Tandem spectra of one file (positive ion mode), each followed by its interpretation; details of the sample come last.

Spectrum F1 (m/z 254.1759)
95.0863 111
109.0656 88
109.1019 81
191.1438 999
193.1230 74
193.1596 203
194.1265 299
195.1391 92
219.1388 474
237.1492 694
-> C14H24NO3+; most likely C14H20O3 as [M+NH4]+. No structure assigned. Retention time: 15.8 min.
Peak formulas, by exact mass: 95.0863 C7H11+ | 109.0656 C7H9O+ | 109.1019 C8H13+ | 191.1438 C13H19O+ | 193.1230 C12H17O2+ | 193.1596 C13H21O+ | 195.1391 C12H19O2+ | 219.1388 C14H19O2+ | 237.1492 C14H21O3+

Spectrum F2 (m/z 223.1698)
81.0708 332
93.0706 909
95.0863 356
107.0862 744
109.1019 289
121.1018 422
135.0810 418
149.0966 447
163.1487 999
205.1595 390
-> Ion formula C14H23O2+; adduct and structure open. Retention time: 15.7 min.
Peak formulas, by exact mass: 81.0708 C6H9+ | 93.0706 C7H9+ | 95.0863 C7H11+ | 107.0862 C8H11+ | 109.1019 C8H13+ | 121.1018 C9H13+ | 135.0810 C9H11O+ | 149.0966 C10H13O+ | 163.1487 C12H19+ | 205.1595 C14H21O+

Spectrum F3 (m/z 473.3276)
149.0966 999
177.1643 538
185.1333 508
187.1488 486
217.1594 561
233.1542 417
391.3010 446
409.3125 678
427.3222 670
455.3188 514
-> C29H45O5+; most likely C29H44O5 as [M+H]+. No structure assigned. Retention time: 16.0 min.
Peak formulas, by exact mass: 149.0966 C10H13O+ | 177.1643 C13H21+ | 185.1333 C14H17+ | 187.1488 C14H19+ | 217.1594 C15H21O+ | 233.1542 C15H21O2+ | 391.3010 C28H39O+ | 409.3125 C28H41O2+ | 427.3222 C28H43O3+ | 455.3188 C29H43O4+

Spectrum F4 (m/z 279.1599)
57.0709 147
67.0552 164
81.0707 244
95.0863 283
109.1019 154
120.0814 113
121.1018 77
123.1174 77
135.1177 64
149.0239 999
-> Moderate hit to Dibutyl phthalate, CCCCOC(=O)c1ccccc1C(=O)OCCCC; C16H22O4 as [M+H]+. The formula is firmer than the structure. Retention time: 15.7 min.
Peak formulas, by exact mass: 67.0552 C5H7+ | 81.0707 C6H9+ | 95.0863 C7H11+ | 109.1019 C8H13+ | 121.1018 C9H13+ | 123.1174 C9H15+ | 135.1177 C10H15+ | 149.0239 C8H5O3+

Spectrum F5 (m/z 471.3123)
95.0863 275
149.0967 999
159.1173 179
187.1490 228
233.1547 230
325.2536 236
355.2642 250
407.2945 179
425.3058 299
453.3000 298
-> Ion formula C29H43O5+; adduct and structure open. Retention time: 15.8 min.
Peak formulas, by exact mass: 95.0863 C7H11+ | 149.0967 C10H13O+ | 159.1173 C12H15+ | 187.1490 C14H19+ | 233.1547 C15H21O2+ | 325.2536 C23H33O+ | 355.2642 C24H35O2+ | 425.3058 C28H41O3+

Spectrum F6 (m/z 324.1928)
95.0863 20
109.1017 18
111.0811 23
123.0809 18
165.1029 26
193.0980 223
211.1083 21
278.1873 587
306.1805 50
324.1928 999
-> C16H26N3O4+; most likely C16H25N3O4 as [M+H]+. No structure assigned. Class: Carboxylic acids and derivatives. Retention time: 15.8 min.
Peak formulas, by exact mass: 165.1029 C9H13N2O+ | 193.0980 C10H13N2O2+ | 278.1873 C15H24N3O2+ | 324.1928 precursor

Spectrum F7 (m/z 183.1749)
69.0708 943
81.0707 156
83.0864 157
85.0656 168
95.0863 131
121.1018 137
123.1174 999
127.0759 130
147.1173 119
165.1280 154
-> C12H23O+; most likely C12H22O as [M+H]+. No structure assigned. Retention time: 15.9 min.
Peak formulas, by exact mass: 69.0708 C5H9+ | 81.0707 C6H9+ | 83.0864 C6H11+ | 85.0656 C5H9O+ | 95.0863 C7H11+ | 121.1018 C9H13+ | 123.1174 C9H15+

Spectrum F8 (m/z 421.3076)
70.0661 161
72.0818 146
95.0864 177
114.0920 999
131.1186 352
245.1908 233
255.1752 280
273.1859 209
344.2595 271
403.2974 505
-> Ion formula probably C24H41N2O4+. Retention time: 15.8 min.
Peak formulas, by exact mass: 70.0661 C4H8N+ | 72.0818 C4H10N+ | 95.0864 C7H11+ | 114.0920 C6H12NO+ | 131.1186 C6H15N2O+ | 245.1908 C17H25O+ | 273.1859 C18H25O2+ | 344.2595 C22H34NO2+ | 403.2974 C24H39N2O3+

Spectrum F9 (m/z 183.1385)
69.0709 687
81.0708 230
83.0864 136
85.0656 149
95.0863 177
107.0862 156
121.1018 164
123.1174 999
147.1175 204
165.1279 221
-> C11H19O2+; most likely C11H18O2 as [M+H]+. No structure assigned. Retention time: 15.9 min.
Peak formulas, by exact mass: 69.0709 C5H9+ | 81.0708 C6H9+ | 83.0864 C6H11+ | 85.0656 C5H9O+ | 95.0863 C7H11+ | 107.0862 C8H11+ | 121.1018 C9H13+ | 123.1174 C9H15+ | 147.1175 C11H15+ | 165.1279 C11H17O+
Structure candidates for C11H18O2 [M+H]+, most likely first: CC1(C)CCCC2(C)OC(=O)CC12 9% | 6-(3-hexenyl)tetrahydro-2H-pyran-2-one, CCC=CCCC1CCCC(=O)O1 7% | other 84%

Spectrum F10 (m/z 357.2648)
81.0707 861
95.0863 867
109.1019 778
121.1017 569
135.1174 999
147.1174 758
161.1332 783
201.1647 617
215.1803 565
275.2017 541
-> Ion formula probably C20H37O5+. Retention time: 15.7 min.
Peak formulas, by exact mass: 81.0707 C6H9+ | 95.0863 C7H11+ | 109.1019 C8H13+ | 121.1017 C9H13+ | 135.1174 C10H15+ | 147.1174 C11H15+ | 161.1332 C12H17+ | 275.2017 C18H27O2+

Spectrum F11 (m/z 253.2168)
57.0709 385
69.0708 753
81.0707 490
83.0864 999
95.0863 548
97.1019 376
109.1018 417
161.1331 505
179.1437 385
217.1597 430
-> Ion formula C16H29O2+; adduct and structure open. Retention time: 15.9 min.
Peak formulas, by exact mass: 57.0709 C4H9+ | 69.0708 C5H9+ | 81.0707 C6H9+ | 83.0864 C6H11+ | 95.0863 C7H11+ | 97.1019 C7H13+ | 109.1018 C8H13+ | 179.1437 C12H19O+

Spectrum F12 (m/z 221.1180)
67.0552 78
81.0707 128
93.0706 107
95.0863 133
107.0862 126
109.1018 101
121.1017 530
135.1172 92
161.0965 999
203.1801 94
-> Ion formula C13H17O3+; adduct and structure open. Retention time: 15.9 min.
Peak formulas, by exact mass: 67.0552 C5H7+ | 81.0707 C6H9+ | 93.0706 C7H9+ | 95.0863 C7H11+ | 107.0862 C8H11+ | 109.1018 C8H13+ | 121.1017 C9H13+ | 135.1172 C10H15+ | 161.0965 C11H13O+

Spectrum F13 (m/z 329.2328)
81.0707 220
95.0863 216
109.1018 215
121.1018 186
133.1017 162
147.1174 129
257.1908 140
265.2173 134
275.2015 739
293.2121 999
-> Ion formula C18H33O5+; adduct and structure open. Retention time: 15.7 min.
Peak formulas, by exact mass: 81.0707 C6H9+ | 95.0863 C7H11+ | 109.1018 C8H13+ | 121.1018 C9H13+ | 133.1017 C10H13+ | 147.1174 C11H15+ | 257.1908 C18H25O+ | 265.2173 C17H29O2+ | 275.2015 C18H27O2+ | 293.2121 C18H29O3+

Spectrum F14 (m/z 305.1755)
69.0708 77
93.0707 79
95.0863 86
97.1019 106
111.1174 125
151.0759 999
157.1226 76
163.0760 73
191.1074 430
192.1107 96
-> Ion formula C18H25O4+; adduct and structure open. Class: Benzopyrans. Retention time: 15.8 min.
Peak formulas, by exact mass: 69.0708 C5H9+ | 93.0707 C7H9+ | 95.0863 C7H11+ | 97.1019 C7H13+ | 111.1174 C8H15+ | 151.0759 C9H11O2+ | 157.1226 C9H17O2+ | 163.0760 C10H11O2+ | 191.1074 C12H15O2+

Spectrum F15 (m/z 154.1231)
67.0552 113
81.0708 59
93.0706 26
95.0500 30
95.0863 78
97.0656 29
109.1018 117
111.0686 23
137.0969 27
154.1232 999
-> Ion formula C9H16NO+; adduct and structure open. Retention time: 15.8 min.
Peak formulas, by exact mass: 67.0552 C5H7+ | 81.0708 C6H9+ | 93.0706 C7H9+ | 95.0500 C6H7O+ | 95.0863 C7H11+ | 97.0656 C6H9O+ | 109.1018 C8H13+ | 137.0969 C9H13O+ | 154.1232 precursor

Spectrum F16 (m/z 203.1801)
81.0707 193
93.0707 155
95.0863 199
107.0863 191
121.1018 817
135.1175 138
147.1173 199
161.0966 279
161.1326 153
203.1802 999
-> Ion formula C15H23+; adduct and structure open. Retention time: 15.8 min.
Peak formulas, by exact mass: 81.0707 C6H9+ | 93.0707 C7H9+ | 95.0863 C7H11+ | 107.0863 C8H11+ | 121.1018 C9H13+ | 135.1175 C10H15+ | 147.1173 C11H15+ | 161.1326 C12H17+ | 203.1802 precursor

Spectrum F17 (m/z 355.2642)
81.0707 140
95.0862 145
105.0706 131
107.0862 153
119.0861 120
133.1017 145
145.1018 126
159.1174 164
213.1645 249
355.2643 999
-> Ion formula C24H35O2+; adduct and structure open. Class: Steroids and steroid derivatives. Retention time: 16.0 min.
Peak formulas, by exact mass: 81.0707 C6H9+ | 95.0862 C7H11+ | 105.0706 C8H9+ | 107.0862 C8H11+ | 119.0861 C9H11+ | 133.1017 C10H13+ | 145.1018 C11H13+ | 159.1174 C12H15+ | 213.1645 C16H21+ | 355.2643 precursor

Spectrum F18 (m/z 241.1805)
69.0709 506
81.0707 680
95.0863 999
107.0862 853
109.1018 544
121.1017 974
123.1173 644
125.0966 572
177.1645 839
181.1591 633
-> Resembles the [M+H-H2O]+ spectrum of 8-hydroxy-8-(3-octyloxiran-2-yl)octanoic acid (CCCCCCCCC1OC1C(O)CCCCCCC(=O)O, m/z 297.2424); the precursor differs by -C4H8. Ion formula C14H25O3+. Treat the relationship as a lead only. Retention time: 15.8 min.
Peak formulas, by exact mass: 69.0709 C5H9+ | 81.0707 C6H9+ | 95.0863 C7H11+ | 107.0862 C8H11+ | 109.1018 C8H13+ | 121.1017 C9H13+ | 123.1173 C9H15+ | 125.0966 C8H13O+ | 177.1645 C13H21+

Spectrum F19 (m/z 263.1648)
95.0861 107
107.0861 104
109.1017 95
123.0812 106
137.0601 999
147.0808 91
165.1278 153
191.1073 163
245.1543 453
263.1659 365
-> Ion formula probably C16H23O3+. Retention time: 15.9 min.
Peak formulas, by exact mass: 95.0861 C7H11+ | 107.0861 C8H11+ | 109.1017 C8H13+ | 123.0812 C8H11O+ | 137.0601 C8H9O2+ | 147.0808 C10H11O+ | 165.1278 C11H17O+ | 191.1073 C12H15O2+ | 245.1543 C16H21O2+ | 263.1659 precursor

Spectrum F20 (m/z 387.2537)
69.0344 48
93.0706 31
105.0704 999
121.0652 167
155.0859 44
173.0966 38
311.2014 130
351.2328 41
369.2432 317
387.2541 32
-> Ion formula C24H35O4+; adduct and structure open. May be an in-source fragment. Retention time: 15.7 min.
Peak formulas, by exact mass: 69.0344 C4H5O+ | 105.0704 C8H9+ | 121.0652 C8H9O+ | 155.0859 C12H11+ | 311.2014 C21H27O2+ | 351.2328 C24H31O2+ | 369.2432 C24H33O3+ | 387.2541 precursor

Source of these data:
Species: Mus musculus
Mass spectrometer: Q-Exactive
Study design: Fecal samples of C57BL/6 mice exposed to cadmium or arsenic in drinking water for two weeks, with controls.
Strain: C57BL/6
Time: 2 weeks exposure
Method: nanoLC Q-Exactive positive DDA
Material: feces
Medium: drinking water
Study: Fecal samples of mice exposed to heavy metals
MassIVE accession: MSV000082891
